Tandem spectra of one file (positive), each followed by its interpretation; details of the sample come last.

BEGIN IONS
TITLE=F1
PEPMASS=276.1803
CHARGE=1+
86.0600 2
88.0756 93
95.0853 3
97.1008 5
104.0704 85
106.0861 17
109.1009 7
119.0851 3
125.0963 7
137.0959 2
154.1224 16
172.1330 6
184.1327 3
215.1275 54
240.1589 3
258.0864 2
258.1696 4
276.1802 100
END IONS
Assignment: Tentative composition C13H26NO5+. It comes off at 2.5 min.
Assigned peaks: 276.1802 C13H26NO5+ (precursor); 258.1696 C13H24NO4+ loss of H2O; 215.1275 C11H19O4+ loss of C2H7NO; 172.1330 C9H18NO2+; 154.1224 C9H16NO+; 125.0963 C8H13O+; 109.1009 C8H13+; 106.0861 C4H12NO2+; 104.0704 C4H10NO2+; 97.1008 C7H13+; 88.0756 C4H10NO+

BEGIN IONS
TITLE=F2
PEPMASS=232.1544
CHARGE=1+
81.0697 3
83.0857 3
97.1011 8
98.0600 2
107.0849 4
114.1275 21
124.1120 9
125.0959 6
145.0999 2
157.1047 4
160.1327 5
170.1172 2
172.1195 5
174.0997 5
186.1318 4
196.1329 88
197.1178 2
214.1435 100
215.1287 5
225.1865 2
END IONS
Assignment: Composition C11H22NO4+; not identified further. It comes off at 2.5 min.
Assigned peaks: 214.1435 C11H20NO3+ loss of H2O; 196.1329 C11H18NO2+ loss of 2 H2O; 160.1327 C8H18NO2+ loss of C3H4O2; 125.0959 C8H13O+; 124.1120 C8H14N+; 114.1275 C7H16N+; 97.1011 C7H13+

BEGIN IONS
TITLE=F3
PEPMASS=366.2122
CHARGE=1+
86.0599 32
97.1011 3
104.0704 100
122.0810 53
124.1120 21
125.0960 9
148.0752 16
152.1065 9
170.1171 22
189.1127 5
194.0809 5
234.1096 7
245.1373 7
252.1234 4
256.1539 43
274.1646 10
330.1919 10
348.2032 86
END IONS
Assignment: C16H32NO8+; most likely C16H31NO8 as [M+H]+. No structure assigned. It comes off at 2.6 min.
Assigned peaks: 330.1919 C16H28NO6+ loss of 2 H2O; 274.1646 C13H24NO5+ loss of C3H8O3; 256.1539 C13H22NO4+; 252.1234 C13H18NO4+; 245.1373 C12H21O5+; 194.0809 C10H12NO3+; 189.1127 C9H17O4+; 170.1171 C9H16NO2+; 152.1065 C9H14NO+; 148.0752 C9H10NO+; 125.0960 C8H13O+; 124.1120 C8H14N+; 122.0810 C4H12NO3+; 104.0704 C4H10NO2+; 86.0599 C4H8NO+

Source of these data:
Source given for the study: Homo sapiens
Mass spectrometer: Q Exactive
Material: surface swab
Setting: house
Extract: ethanol
Title: Homechem LCMS data
MassIVE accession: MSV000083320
